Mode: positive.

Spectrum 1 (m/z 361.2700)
133.1011=40 [C10H13+]  129.0550=39 [C6H9O3+]  121.1013=48 [C9H13+]  119.0857=74 [C9H11+]  107.0857=44 [C8H11+]  105.0700=60 [C8H9+]  95.0857=90 [C7H11+]  93.0701=88 [C7H9+]  91.0542=88 [C7H7+]  81.0701=100 [C6H9+]  79.0544=65 [C6H7+]  69.0703=41 [C5H9+]  67.0546=92 [C5H7+]  57.0340=37 [C3H5O+]
What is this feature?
The ion is best explained as C21H38NaO3+. Eluted at 5.8 min.

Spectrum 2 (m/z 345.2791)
345.2776=100 [precursor]  313.2531=11 [C22H33O+]  175.1486=26 [C13H19+]  161.1323=23 [C12H17+]  147.1167=10 [C11H15+]  135.1173=14 [C10H15+]  133.1014=26 [C10H13+]  131.0858=11 [C10H11+]  121.1016=14 [C9H13+]  119.0857=25 [C9H11+]  107.0861=11 [C8H11+]  95.0858=35 [C7H11+]  93.0699=10 [C7H9+]  81.0701=30 [C6H9+]
Which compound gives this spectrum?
Composition C23H37O2+; not identified further. Eluted at 8.7 min.

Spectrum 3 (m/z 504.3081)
363.2898=100 [C23H39O3+]  271.9828=14  184.0735=31 [C5H15NO4P+]  109.1014=11 [C8H13+]  107.0856=14 [C8H11+]  104.1071=37 [C5H14NO+]  95.0855=23 [C7H11+]  93.0701=17 [C7H9+]  86.0966=18 [C5H12N+]  81.0701=28 [C6H9+]  79.0544=11 [C6H7+]  69.0702=12 [C5H9+]  67.0546=20 [C5H7+]  62.0605=44 [C2H8NO+]
Which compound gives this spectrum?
Composition C25H47NO7P+; not identified further. Class: Glycerophospholipids. Possibly formed in the source. Eluted at 6.2 min.

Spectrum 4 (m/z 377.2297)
377.2305=100 [precursor]  359.2201=15 [C20H32NaO4+]  315.1941=1 [C18H28NaO3+]  294.8308=1  140.1214=1
What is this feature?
Composition C20H34NaO5+; not identified further. Eluted at 4.4 min.

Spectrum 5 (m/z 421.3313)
389.3068=47 [C25H41O3+]  256.1296=6  211.0391=6  183.0417=51  155.0105=52  123.0441=100 [C7H7O2+]  102.1221=6  98.9842=11  95.0857=7 [C7H11+]  81.0702=8 [C6H9+]
Identity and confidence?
C26H45O4+; most likely C26H44O4 as [M+H]+. No structure assigned. Eluted at 8.2 min.

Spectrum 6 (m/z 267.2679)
220.9061=27  123.1166=10 [C9H15+]  111.1169=9 [C8H15+]  109.1011=44 [C8H13+]  97.1012=41 [C7H13+]  95.0855=100 [C7H11+]  85.1014=38 [C6H13+]  83.0857=23 [C6H11+]  81.0701=67 [C6H9+]  71.0858=64 [C5H11+]  69.0702=31 [C5H9+]  67.0548=41 [C5H7+]  57.0704=88 [C4H9+]  55.0547=24 [C4H7+]
Which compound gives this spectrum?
Composition C18H35O+; not identified further. Class: Fatty Acyls. Eluted at 6.8 min.

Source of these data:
Species: Mus musculus
Mass spectrometer: Q Exactive
Study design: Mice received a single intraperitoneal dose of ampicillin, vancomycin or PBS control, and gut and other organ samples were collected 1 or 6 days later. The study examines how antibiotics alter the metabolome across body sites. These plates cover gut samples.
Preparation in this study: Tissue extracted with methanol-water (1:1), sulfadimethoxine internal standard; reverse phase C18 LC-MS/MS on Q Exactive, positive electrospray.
Sample: method: reverse phase C18, positive ESI, Q Exactive; material: ileum; extract: methanol-water (1:1)
Study: ABX 3D Mouse Plates 1-16
Tags: 3DMouse
Accession: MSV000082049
